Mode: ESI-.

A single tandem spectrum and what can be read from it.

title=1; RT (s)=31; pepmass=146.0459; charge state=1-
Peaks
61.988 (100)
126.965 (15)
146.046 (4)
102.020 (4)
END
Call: Composition C5H8NO4-; not identified further. Confidence 1.00.
